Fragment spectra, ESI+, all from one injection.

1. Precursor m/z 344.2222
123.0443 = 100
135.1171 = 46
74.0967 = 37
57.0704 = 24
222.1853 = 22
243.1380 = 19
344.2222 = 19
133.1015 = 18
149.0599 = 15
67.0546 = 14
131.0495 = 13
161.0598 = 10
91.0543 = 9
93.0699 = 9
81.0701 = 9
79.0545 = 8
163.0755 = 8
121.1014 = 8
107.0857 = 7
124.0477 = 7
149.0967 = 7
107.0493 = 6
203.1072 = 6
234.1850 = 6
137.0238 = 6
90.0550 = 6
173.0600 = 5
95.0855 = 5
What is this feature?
C21H30NO3+; most likely C21H29NO3 as [M+H]+. No structure assigned. RT 4.7 min.
Fragment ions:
  57.0704 = C4H9+
  67.0546 = C5H7+
  74.0967 = C4H12N+
  79.0545 = C6H7+
  81.0701 = C6H9+
  90.0550 = C3H8NO2+
  91.0543 = C7H7+
  93.0699 = C7H9+
  95.0855 = C7H11+
  107.0493 = C7H7O+
  107.0857 = C8H11+
  121.1014 = C9H13+
  123.0443 = C7H7O2+
  131.0495 = C9H7O+
  133.1015 = C10H13+
  135.1171 = C10H15+
  137.0238 = C7H5O3+
  149.0599 = C9H9O2+
  149.0967 = C10H13O+
  161.0598 = C10H9O2+
  163.0755 = C10H11O2+
  173.0600 = C11H9O2+
  203.1072 = C13H15O2+
  222.1853 = C14H24NO+
  234.1850 = C15H24NO+
  243.1380 = C16H19O2+
  344.2222 = C21H30NO3+ precursor
Candidates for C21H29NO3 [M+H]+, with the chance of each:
  CC(C)CNC(=O)C=CC=CCCCCC=Cc1ccc(O)c(O)c1 (in silico) (14%)
  other (86%)

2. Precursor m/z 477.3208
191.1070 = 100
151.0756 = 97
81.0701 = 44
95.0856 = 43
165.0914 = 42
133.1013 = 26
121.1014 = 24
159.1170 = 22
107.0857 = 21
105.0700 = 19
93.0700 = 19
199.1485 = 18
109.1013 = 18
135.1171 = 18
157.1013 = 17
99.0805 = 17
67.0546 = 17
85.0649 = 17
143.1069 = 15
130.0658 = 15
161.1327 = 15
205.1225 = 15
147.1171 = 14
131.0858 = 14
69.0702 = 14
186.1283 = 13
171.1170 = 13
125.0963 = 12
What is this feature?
Composition C28H45O6+; not identified further. RT 4.8 min.
Fragment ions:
  67.0546 = C5H7+
  69.0702 = C5H9+
  81.0701 = C6H9+
  85.0649 = C5H9O+
  93.0700 = C7H9+
  95.0856 = C7H11+
  99.0805 = C6H11O+
  105.0700 = C8H9+
  107.0857 = C8H11+
  109.1013 = C8H13+
  121.1014 = C9H13+
  125.0963 = C8H13O+
  131.0858 = C10H11+
  133.1013 = C10H13+
  135.1171 = C10H15+
  143.1069 = C8H15O2+
  147.1171 = C11H15+
  151.0756 = C9H11O2+
  157.1013 = C12H13+
  159.1170 = C12H15+
  161.1327 = C12H17+
  165.0914 = C10H13O2+
  171.1170 = C13H15+
  191.1070 = C12H15O2+
  199.1485 = C15H19+
  205.1225 = C13H17O2+

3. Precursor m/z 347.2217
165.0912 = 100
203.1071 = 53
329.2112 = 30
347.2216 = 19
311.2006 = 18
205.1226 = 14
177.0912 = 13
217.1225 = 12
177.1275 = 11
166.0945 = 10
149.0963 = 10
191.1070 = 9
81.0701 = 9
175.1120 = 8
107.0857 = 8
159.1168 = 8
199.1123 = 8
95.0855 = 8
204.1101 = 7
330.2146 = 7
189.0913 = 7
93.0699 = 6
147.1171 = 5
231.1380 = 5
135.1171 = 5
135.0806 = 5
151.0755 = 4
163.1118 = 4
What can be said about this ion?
C21H31O4+; most likely C21H30O4 as [M+H]+. No structure assigned. RT 4.8 min.
Fragment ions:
  81.0701 = C6H9+
  93.0699 = C7H9+
  95.0855 = C7H11+
  107.0857 = C8H11+
  135.0806 = C9H11O+
  135.1171 = C10H15+
  147.1171 = C11H15+
  149.0963 = C10H13O+
  151.0755 = C9H11O2+
  159.1168 = C12H15+
  163.1118 = C11H15O+
  165.0912 = C10H13O2+
  175.1120 = C12H15O+
  177.0912 = C11H13O2+
  177.1275 = C12H17O+
  189.0913 = C12H13O2+
  191.1070 = C12H15O2+
  199.1123 = C14H15O+
  203.1071 = C13H15O2+
  205.1226 = C13H17O2+
  217.1225 = C14H17O2+
  231.1380 = C15H19O2+
  311.2006 = C21H27O2+ (2 H2O lost)
  329.2112 = C21H29O3+ (H2O lost)
  347.2216 = C21H31O4+ precursor
Candidates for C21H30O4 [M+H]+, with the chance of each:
  Cc1c(C)c2c(c(C)c1O)C=CC(C)(CCCC(C)CCC(=O)O)O2 (in silico) (13%)
  other (87%)

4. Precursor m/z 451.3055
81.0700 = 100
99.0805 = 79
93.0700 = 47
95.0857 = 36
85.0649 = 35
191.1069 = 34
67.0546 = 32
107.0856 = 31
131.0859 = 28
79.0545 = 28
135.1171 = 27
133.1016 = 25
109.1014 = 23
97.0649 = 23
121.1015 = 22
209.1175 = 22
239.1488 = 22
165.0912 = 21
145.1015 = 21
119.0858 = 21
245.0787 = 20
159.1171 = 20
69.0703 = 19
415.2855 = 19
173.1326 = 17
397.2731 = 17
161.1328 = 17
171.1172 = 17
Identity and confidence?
Composition C26H43O6+; not identified further. RT 4.8 min.
Fragment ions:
  67.0546 = C5H7+
  69.0703 = C5H9+
  79.0545 = C6H7+
  81.0700 = C6H9+
  85.0649 = C5H9O+
  93.0700 = C7H9+
  95.0857 = C7H11+
  97.0649 = C6H9O+
  99.0805 = C6H11O+
  107.0856 = C8H11+
  109.1014 = C8H13+
  119.0858 = C9H11+
  121.1015 = C9H13+
  131.0859 = C10H11+
  133.1016 = C10H13+
  135.1171 = C10H15+
  145.1015 = C11H13+
  159.1171 = C12H15+
  161.1328 = C12H17+
  165.0912 = C10H13O2+
  171.1172 = C13H15+
  173.1326 = C13H17+
  191.1069 = C12H15O2+
  209.1175 = C12H17O3+
  239.1488 = C10H23O6+
  397.2731 = C26H37O3+ (3 H2O lost)
  415.2855 = C26H39O4+ (2 H2O lost)

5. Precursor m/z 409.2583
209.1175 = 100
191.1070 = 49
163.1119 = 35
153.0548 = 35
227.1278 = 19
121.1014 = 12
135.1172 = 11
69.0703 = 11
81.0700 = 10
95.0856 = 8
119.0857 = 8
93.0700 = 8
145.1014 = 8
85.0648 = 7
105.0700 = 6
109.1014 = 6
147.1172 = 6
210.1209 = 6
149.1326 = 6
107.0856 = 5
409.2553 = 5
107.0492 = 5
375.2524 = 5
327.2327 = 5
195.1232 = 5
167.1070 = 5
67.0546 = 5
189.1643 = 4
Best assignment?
Best ion formula, uncertain: C23H37O6+. RT 4.8 min.
Fragment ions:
  67.0546 = C5H7+
  69.0703 = C5H9+
  81.0700 = C6H9+
  85.0648 = C5H9O+
  93.0700 = C7H9+
  95.0856 = C7H11+
  105.0700 = C8H9+
  107.0492 = C7H7O+
  107.0856 = C8H11+
  109.1014 = C8H13+
  119.0857 = C9H11+
  121.1014 = C9H13+
  135.1172 = C10H15+
  145.1014 = C11H13+
  147.1172 = C11H15+
  149.1326 = C11H17+
  153.0548 = C8H9O3+
  163.1119 = C11H15O+
  167.1070 = C10H15O2+
  189.1643 = C14H21+
  191.1070 = C12H15O2+
  195.1232 = C8H19O5+
  209.1175 = C12H17O3+
  227.1278 = C12H19O4+
  327.2327 = C22H31O2+ (CH6O4 lost)
  409.2553 = C23H37O6+ precursor

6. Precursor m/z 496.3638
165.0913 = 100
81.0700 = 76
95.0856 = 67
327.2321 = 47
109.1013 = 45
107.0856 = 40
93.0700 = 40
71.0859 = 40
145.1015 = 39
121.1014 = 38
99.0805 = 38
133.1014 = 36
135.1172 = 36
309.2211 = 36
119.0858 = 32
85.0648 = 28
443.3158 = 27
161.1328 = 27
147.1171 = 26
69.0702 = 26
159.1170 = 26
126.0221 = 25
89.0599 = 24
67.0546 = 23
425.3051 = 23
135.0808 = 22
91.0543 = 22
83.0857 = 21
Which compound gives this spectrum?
C28H50NO6+; most likely C28H46O6 as [M+NH4]+. No structure assigned. RT 4.8 min.
Fragment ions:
  67.0546 = C5H7+
  69.0702 = C5H9+
  71.0859 = C5H11+
  81.0700 = C6H9+
  83.0857 = C6H11+
  85.0648 = C5H9O+
  91.0543 = C7H7+
  93.0700 = C7H9+
  95.0856 = C7H11+
  99.0805 = C6H11O+
  107.0856 = C8H11+
  109.1013 = C8H13+
  119.0858 = C9H11+
  121.1014 = C9H13+
  133.1014 = C10H13+
  135.0808 = C9H11O+
  135.1172 = C10H15+
  145.1015 = C11H13+
  147.1171 = C11H15+
  159.1170 = C12H15+
  161.1328 = C12H17+
  165.0913 = C10H13O2+
  425.3051 = C28H41O3+ (H9NO3 lost)
  443.3158 = C28H43O4+ (2 H2O + NH3 lost)

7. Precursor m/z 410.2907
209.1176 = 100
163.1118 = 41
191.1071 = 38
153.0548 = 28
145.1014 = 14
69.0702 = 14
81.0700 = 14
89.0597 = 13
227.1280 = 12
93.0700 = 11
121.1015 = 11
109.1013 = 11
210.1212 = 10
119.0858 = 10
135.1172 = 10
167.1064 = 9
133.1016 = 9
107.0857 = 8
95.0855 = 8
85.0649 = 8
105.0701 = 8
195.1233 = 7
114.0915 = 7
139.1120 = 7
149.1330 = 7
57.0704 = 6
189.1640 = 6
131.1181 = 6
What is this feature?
Best ion formula, uncertain: C23H40NO5+. RT 4.9 min.
Fragment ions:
  57.0704 = C4H9+
  69.0702 = C5H9+
  81.0700 = C6H9+
  85.0649 = C5H9O+
  93.0700 = C7H9+
  95.0855 = C7H11+
  105.0701 = C8H9+
  107.0857 = C8H11+
  109.1013 = C8H13+
  114.0915 = C6H12NO+
  119.0858 = C9H11+
  121.1015 = C9H13+
  133.1016 = C10H13+
  135.1172 = C10H15+
  139.1120 = C9H15O+
  145.1014 = C11H13+
  149.1330 = C11H17+
  153.0548 = C8H9O3+
  163.1118 = C11H15O+
  167.1064 = C10H15O2+
  189.1640 = C14H21+
  191.1071 = C12H15O2+
  195.1233 = C8H19O5+
  209.1176 = C12H17O3+
  227.1280 = C12H19O4+

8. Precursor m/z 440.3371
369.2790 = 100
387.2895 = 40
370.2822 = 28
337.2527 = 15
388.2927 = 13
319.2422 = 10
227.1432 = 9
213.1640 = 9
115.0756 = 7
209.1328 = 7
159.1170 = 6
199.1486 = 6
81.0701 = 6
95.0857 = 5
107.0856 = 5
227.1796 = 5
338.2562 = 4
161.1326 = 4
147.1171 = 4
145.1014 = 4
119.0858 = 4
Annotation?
[M+NH4]+ of C25H42O5. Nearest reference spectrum Cholic Acid, Methyl Ester, COC(=O)CCC(C)C1CCC2C3C(O)CC4CC(O)CCC4(C)C3CC(O)C12C; the fit is partial, so an isomer is as likely. (Steroids and steroid derivatives). RT 4.9 min.
Fragment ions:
  115.0756 = C6H11O2+
  159.1170 = C12H15+
  199.1486 = C15H19+
  209.1328 = C16H17+
  213.1640 = C16H21+
  337.2527 = C24H33O+
  369.2790 = C25H37O2+ (H9NO3 lost)
  387.2895 = C25H39O3+ (2 H2O + NH3 lost)

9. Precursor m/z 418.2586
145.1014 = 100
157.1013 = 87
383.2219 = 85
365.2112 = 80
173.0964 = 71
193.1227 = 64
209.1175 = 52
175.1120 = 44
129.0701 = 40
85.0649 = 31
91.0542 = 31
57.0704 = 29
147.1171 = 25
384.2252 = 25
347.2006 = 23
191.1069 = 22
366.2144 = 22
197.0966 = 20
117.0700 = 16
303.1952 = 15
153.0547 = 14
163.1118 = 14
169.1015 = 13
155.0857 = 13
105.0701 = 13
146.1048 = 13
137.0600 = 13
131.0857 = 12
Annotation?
C24H36NO5+; most likely C24H32O5 as [M+NH4]+. No structure assigned. RT 4.9 min.
Fragment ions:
  57.0704 = C4H9+
  85.0649 = C5H9O+
  91.0542 = C7H7+
  105.0701 = C8H9+
  117.0700 = C9H9+
  129.0701 = C10H9+
  131.0857 = C10H11+
  137.0600 = C8H9O2+
  145.1014 = C11H13+
  147.1171 = C11H15+
  153.0547 = C8H9O3+
  155.0857 = C12H11+
  157.1013 = C12H13+
  163.1118 = C11H15O+
  169.1015 = C13H13+
  173.0964 = C12H13O+
  175.1120 = C12H15O+
  191.1069 = C12H15O2+
  193.1227 = C12H17O2+
  197.0966 = C14H13O+
  209.1175 = C12H17O3+
  303.1952 = C19H27O3+
  347.2006 = C24H27O2+ (H9NO3 lost)
  365.2112 = C24H29O3+ (2 H2O + NH3 lost)
  383.2219 = C24H31O4+ (H2O + NH3 lost)
Candidates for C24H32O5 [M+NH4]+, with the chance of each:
  CCCCC1=C2CCC=CC2(C2C3=C(CCC2O)C(CCCC)OC3=O)C(=O)O1 (44%)
  CCCC=C1OC(=O)C2=C1CCC1C3C=C(C(=O)O)C(C(O)CCCC)(CC3)C21 (in silico) (5%)
  other (51%)

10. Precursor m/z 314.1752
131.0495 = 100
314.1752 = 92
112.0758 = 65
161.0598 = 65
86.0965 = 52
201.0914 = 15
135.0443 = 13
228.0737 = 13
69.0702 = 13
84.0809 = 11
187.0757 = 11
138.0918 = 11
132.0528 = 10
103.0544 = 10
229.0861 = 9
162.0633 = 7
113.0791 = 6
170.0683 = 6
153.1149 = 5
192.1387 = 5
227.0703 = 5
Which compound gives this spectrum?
Composition C19H24NO3+; not identified further. Class: Benzodioxoles. RT 5.0 min.
Fragment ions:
  69.0702 = C5H9+
  84.0809 = C5H10N+
  86.0965 = C5H12N+
  103.0544 = C8H7+
  112.0758 = C6H10NO+
  131.0495 = C9H7O+
  135.0443 = C8H7O2+
  138.0918 = C8H12NO+
  161.0598 = C10H9O2+
  187.0757 = C12H11O2+
  192.1387 = C12H18NO+
  201.0914 = C13H13O2+
  227.0703 = C14H11O3+ (C5H13N lost)
  229.0861 = C14H13O3+ (C5H11N lost)
  314.1752 = C19H24NO3+ precursor

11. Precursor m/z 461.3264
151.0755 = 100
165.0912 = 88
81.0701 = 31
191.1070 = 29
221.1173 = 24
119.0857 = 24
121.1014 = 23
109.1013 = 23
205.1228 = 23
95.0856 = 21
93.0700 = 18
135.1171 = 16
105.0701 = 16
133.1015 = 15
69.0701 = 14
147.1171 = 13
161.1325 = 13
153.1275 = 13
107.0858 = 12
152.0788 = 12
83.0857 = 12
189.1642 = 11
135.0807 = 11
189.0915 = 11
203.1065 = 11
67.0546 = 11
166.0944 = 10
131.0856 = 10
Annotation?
Composition C28H45O5+; not identified further. RT 5.1 min.
Fragment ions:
  67.0546 = C5H7+
  69.0701 = C5H9+
  81.0701 = C6H9+
  83.0857 = C6H11+
  93.0700 = C7H9+
  95.0856 = C7H11+
  105.0701 = C8H9+
  107.0858 = C8H11+
  109.1013 = C8H13+
  119.0857 = C9H11+
  121.1014 = C9H13+
  131.0856 = C10H11+
  133.1015 = C10H13+
  135.0807 = C9H11O+
  135.1171 = C10H15+
  147.1171 = C11H15+
  151.0755 = C9H11O2+
  153.1275 = C10H17O+
  161.1325 = C12H17+
  165.0912 = C10H13O2+
  189.0915 = C12H13O2+
  189.1642 = C14H21+
  191.1070 = C12H15O2+
  203.1065 = C13H15O2+
  205.1228 = C13H17O2+
  221.1173 = C13H17O3+

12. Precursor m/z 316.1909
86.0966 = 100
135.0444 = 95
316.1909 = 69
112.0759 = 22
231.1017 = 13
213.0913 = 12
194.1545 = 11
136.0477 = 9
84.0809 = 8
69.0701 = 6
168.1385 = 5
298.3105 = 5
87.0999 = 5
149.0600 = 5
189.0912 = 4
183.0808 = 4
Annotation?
Tentative: piperettine (C19H25NO3, [M+H]+), O=C(CCCCC=Cc1ccc2c(c1)OCO2)N1CCCCC1, or a close isomer. RT 5.1 min.
Fragment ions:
  84.0809 = C5H10N+
  86.0966 = C5H12N+
  112.0759 = C6H10NO+
  135.0444 = C8H7O2+
  189.0912 = C12H13O2+
  194.1545 = C12H20NO+
  213.0913 = C14H13O2+
  231.1017 = C14H15O3+ (C5H11N lost)
  316.1909 = C19H26NO3+ precursor

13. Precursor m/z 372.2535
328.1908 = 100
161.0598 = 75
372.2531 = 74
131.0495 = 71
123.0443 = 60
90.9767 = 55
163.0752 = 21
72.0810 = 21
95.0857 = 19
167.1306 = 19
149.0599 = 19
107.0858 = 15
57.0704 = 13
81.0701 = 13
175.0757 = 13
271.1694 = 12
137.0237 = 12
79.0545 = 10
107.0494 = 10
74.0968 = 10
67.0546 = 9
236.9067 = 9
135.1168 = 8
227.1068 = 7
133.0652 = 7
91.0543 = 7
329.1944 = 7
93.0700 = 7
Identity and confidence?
C23H34NO3+; most likely C23H33NO3 as [M+H]+. No structure assigned. RT 5.2 min.
Fragment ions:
  57.0704 = C4H9+
  67.0546 = C5H7+
  72.0810 = C4H10N+
  74.0968 = C4H12N+
  79.0545 = C6H7+
  81.0701 = C6H9+
  91.0543 = C7H7+
  93.0700 = C7H9+
  95.0857 = C7H11+
  107.0494 = C7H7O+
  107.0858 = C8H11+
  123.0443 = C7H7O2+
  131.0495 = C9H7O+
  133.0652 = C9H9O+
  135.1168 = C10H15+
  137.0237 = C7H5O3+
  149.0599 = C9H9O2+
  161.0598 = C10H9O2+
  163.0752 = C10H11O2+
  175.0757 = C11H11O2+
  227.1068 = C15H15O2+
  271.1694 = C18H23O2+
  328.1908 = C20H26NO3+ (C3H8 lost)
  372.2531 = C23H34NO3+ precursor
Candidates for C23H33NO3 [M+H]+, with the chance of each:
  CC(C)CNC(=O)C=CC=CCCCCCCC=Cc1ccc(O)c(O)c1 (in silico) (12%)
  CC(C)CNC(=O)C=CCCCCCCCC=Cc1ccc2c(c1)OCO2 (4%)
  O=C(C=CCCCCCCCCC=Cc1ccc(O)c(O)c1)N1CCCC1 (in silico) (3%)
  other (81%)

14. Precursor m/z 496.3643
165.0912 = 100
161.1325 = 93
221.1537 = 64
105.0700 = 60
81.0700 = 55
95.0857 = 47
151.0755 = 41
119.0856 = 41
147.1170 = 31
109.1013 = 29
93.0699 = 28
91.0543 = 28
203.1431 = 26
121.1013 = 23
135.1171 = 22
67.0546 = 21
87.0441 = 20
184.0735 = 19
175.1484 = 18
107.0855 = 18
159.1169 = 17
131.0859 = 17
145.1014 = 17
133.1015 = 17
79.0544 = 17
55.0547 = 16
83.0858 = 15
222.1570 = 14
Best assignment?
C28H50NO6+; most likely C28H46O6 as [M+NH4]+. No structure assigned. RT 5.2 min.
Fragment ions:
  55.0547 = C4H7+
  67.0546 = C5H7+
  79.0544 = C6H7+
  81.0700 = C6H9+
  83.0858 = C6H11+
  87.0441 = C4H7O2+
  91.0543 = C7H7+
  93.0699 = C7H9+
  95.0857 = C7H11+
  105.0700 = C8H9+
  107.0855 = C8H11+
  109.1013 = C8H13+
  119.0856 = C9H11+
  121.1013 = C9H13+
  131.0859 = C10H11+
  133.1015 = C10H13+
  135.1171 = C10H15+
  145.1014 = C11H13+
  147.1170 = C11H15+
  151.0755 = C9H11O2+
  159.1169 = C12H15+
  161.1325 = C12H17+
  165.0912 = C10H13O2+
  175.1484 = C13H19+
  184.0735 = C9H12O4+•
  203.1431 = C14H19O+
  221.1537 = C14H21O2+

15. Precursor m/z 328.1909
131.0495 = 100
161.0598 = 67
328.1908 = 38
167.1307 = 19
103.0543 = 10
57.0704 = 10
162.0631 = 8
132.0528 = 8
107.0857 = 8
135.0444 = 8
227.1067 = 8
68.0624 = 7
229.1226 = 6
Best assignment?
Composition C20H26NO3+; not identified further. Class: Benzodioxoles. RT 5.2 min.
Fragment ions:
  57.0704 = C4H9+
  103.0543 = C8H7+
  107.0857 = C8H11+
  131.0495 = C9H7O+
  135.0444 = C8H7O2+
  161.0598 = C10H9O2+
  227.1067 = C15H15O2+
  229.1226 = C15H17O2+ (C5H9NO lost)
  328.1908 = C20H26NO3+ precursor

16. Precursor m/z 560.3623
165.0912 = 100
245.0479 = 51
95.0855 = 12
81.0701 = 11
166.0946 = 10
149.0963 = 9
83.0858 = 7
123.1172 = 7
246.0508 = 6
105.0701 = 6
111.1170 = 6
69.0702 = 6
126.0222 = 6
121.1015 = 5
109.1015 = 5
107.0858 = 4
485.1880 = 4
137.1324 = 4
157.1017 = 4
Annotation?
C29H54NO7S+; most likely C29H50O7S as [M+NH4]+. No structure assigned. Class: Prenol lipids. RT 5.2 min.
Fragment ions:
  69.0702 = C5H9+
  81.0701 = C6H9+
  83.0858 = C6H11+
  95.0855 = C7H11+
  105.0701 = C8H9+
  107.0858 = C8H11+
  109.1015 = C8H13+
  111.1170 = C8H15+
  121.1015 = C9H13+
  123.1172 = C9H15+
  137.1324 = C10H17+
  149.0963 = C10H13O+
  157.1017 = C12H13+
  165.0912 = C10H13O2+
  245.0479 = C10H13O5S+

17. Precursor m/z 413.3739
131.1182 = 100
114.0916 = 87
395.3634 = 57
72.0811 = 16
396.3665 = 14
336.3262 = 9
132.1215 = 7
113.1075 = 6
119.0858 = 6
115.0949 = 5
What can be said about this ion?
C24H49N2O3+; most likely C24H48N2O3 as [M+H]+. No structure assigned. RT 5.3 min.
Fragment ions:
  72.0811 = C4H10N+
  113.1075 = C6H13N2+
  114.0916 = C6H12NO+
  119.0858 = C9H11+
  131.1182 = C6H15N2O+
  336.3262 = C22H42NO+ (C2H7NO2 lost)
  395.3634 = C24H47N2O2+ (H2O lost)
Candidates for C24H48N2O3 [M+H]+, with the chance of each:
  CCCCCCC(O)CCCCCCCCCCC(=O)NCCCCNC(C)=O (in silico) (17%)
  other (83%)

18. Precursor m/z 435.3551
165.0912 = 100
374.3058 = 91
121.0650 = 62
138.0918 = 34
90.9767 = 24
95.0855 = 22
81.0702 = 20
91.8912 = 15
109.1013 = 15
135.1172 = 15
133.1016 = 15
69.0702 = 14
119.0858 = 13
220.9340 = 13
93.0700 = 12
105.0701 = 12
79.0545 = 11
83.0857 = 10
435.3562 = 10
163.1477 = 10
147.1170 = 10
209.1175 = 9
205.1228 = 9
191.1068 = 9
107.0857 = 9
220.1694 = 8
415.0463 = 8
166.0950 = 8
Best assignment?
C24H48N2NaO3+; most likely C24H48N2O3 as [M+Na]+. No structure assigned. This ion alone may not settle the call. RT 5.3 min.
Fragment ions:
  69.0702 = C5H9+
  79.0545 = C6H7+
  81.0702 = C6H9+
  83.0857 = C6H11+
  93.0700 = C7H9+
  95.0855 = C7H11+
  105.0701 = C8H9+
  107.0857 = C8H11+
  109.1013 = C8H13+
  119.0858 = C9H11+
  121.0650 = C8H9O+
  133.1016 = C10H13+
  135.1172 = C10H15+
  138.0918 = C8H12NO+
  147.1170 = C11H15+
  163.1477 = C12H19+
  165.0912 = C10H13O2+
  191.1068 = C12H15O2+
  205.1228 = C13H17O2+
  209.1175 = C12H17O3+
  220.1694 = C14H22NO+
  435.3562 = C24H48N2NaO3+ precursor

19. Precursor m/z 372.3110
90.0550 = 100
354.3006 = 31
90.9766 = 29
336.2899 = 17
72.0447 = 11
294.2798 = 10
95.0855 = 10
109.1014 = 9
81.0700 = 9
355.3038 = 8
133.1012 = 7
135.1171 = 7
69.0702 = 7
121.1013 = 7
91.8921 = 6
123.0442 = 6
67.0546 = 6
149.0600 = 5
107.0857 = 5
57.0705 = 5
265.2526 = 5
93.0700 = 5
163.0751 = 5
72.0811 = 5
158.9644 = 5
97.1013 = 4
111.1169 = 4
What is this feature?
Composition C21H42NO4+; not identified further. RT 5.3 min.
Fragment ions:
  57.0705 = C4H9+
  67.0546 = C5H7+
  69.0702 = C5H9+
  72.0447 = C3H6NO+
  72.0811 = C4H10N+
  81.0700 = C6H9+
  90.0550 = C3H8NO2+
  93.0700 = C7H9+
  95.0855 = C7H11+
  97.1013 = C7H13+
  107.0857 = C8H11+
  109.1014 = C8H13+
  111.1169 = C8H15+
  121.1013 = C9H13+
  123.0442 = C7H7O2+
  133.1012 = C10H13+
  135.1171 = C10H15+
  149.0600 = C9H9O2+
  163.0751 = C10H11O2+
  265.2526 = C18H33O+
  294.2798 = C19H36NO+ (C2H6O3 lost)
  336.2899 = C21H38NO2+ (2 H2O lost)
  354.3006 = C21H40NO3+ (H2O lost)

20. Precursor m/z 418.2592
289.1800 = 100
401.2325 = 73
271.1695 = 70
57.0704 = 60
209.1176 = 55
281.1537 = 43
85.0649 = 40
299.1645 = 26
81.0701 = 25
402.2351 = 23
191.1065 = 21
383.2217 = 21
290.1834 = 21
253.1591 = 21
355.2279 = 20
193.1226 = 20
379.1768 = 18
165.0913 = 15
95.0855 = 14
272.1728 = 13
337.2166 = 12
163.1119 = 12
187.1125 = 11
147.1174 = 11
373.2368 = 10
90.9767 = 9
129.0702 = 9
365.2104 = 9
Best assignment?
C24H36NO5+; most likely C24H32O5 as [M+NH4]+. No structure assigned. RT 5.3 min.
Fragment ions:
  57.0704 = C4H9+
  81.0701 = C6H9+
  85.0649 = C5H9O+
  95.0855 = C7H11+
  129.0702 = C10H9+
  147.1174 = C11H15+
  163.1119 = C11H15O+
  165.0913 = C10H13O2+
  187.1125 = C13H15O+
  191.1065 = C12H15O2+
  193.1226 = C12H17O2+
  209.1176 = C12H17O3+
  253.1591 = C18H21O+
  271.1695 = C18H23O2+
  289.1800 = C18H25O3+
  299.1645 = C19H23O3+
  337.2166 = C23H29O2+ (CH7NO3 lost)
  355.2279 = C23H31O3+ (CH5NO2 lost)
  365.2104 = C24H29O3+ (2 H2O + NH3 lost)
  373.2368 = C23H33O4+ (CH3NO lost)
  383.2217 = C24H31O4+ (H2O + NH3 lost)
  401.2325 = C24H33O5+ (NH3 lost)
Candidates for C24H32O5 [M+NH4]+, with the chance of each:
  CCCCC1=C2CCC=CC2(C2C3=C(CCC2O)C(CCCC)OC3=O)C(=O)O1 (18%)
  other (82%)

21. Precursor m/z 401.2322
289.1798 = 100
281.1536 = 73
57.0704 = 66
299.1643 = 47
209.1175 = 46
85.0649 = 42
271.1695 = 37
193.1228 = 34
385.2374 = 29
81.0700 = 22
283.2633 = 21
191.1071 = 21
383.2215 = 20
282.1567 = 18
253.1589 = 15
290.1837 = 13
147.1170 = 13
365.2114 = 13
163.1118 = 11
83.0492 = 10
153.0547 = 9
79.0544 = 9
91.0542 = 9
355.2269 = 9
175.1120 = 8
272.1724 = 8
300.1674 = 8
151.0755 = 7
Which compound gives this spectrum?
Composition C24H33O5+; not identified further. Co-elutes with scan 20, which gives this ion as a fragment: possibly formed in the source. RT 5.4 min.
Fragment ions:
  57.0704 = C4H9+
  79.0544 = C6H7+
  81.0700 = C6H9+
  83.0492 = C5H7O+
  85.0649 = C5H9O+
  91.0542 = C7H7+
  147.1170 = C11H15+
  151.0755 = C9H11O2+
  153.0547 = C8H9O3+
  163.1118 = C11H15O+
  175.1120 = C12H15O+
  191.1071 = C12H15O2+
  193.1228 = C12H17O2+
  209.1175 = C12H17O3+
  253.1589 = C18H21O+
  271.1695 = C18H23O2+
  281.1536 = C19H21O2+
  289.1798 = C18H25O3+
  299.1643 = C19H23O3+
  355.2269 = C23H31O3+ (CH2O2 lost)
  365.2114 = C24H29O3+ (2 H2O lost)
  383.2215 = C24H31O4+ (H2O lost)

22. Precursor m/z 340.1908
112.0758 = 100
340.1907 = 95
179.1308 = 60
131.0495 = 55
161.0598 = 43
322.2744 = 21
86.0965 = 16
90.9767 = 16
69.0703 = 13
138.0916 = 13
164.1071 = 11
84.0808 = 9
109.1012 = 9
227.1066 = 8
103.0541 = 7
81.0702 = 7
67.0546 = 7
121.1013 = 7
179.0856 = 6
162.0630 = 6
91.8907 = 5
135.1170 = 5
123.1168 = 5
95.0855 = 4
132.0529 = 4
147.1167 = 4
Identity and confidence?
Composition C21H26NO3+; not identified further. RT 5.4 min.
Fragment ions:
  67.0546 = C5H7+
  69.0703 = C5H9+
  81.0702 = C6H9+
  84.0808 = C5H10N+
  86.0965 = C5H12N+
  95.0855 = C7H11+
  103.0541 = C8H7+
  109.1012 = C8H13+
  112.0758 = C6H10NO+
  121.1013 = C9H13+
  123.1168 = C9H15+
  131.0495 = C9H7O+
  135.1170 = C10H15+
  138.0916 = C8H12NO+
  147.1167 = C11H15+
  161.0598 = C10H9O2+
  164.1071 = C10H14NO+
  179.0856 = C14H11+
  179.1308 = C11H17NO+•
  227.1066 = C15H15O2+
  340.1907 = C21H26NO3+ precursor

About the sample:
Organism or sample type: Homo sapiens
Mass spectrometer: Q Exactive
Preparation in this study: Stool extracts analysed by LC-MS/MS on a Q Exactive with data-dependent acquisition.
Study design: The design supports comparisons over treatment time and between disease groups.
Sample metadata: time: week 2; material: feces; clinical group: Crohn's disease
Data set: Untargeted Metabolomics Samples UCSD
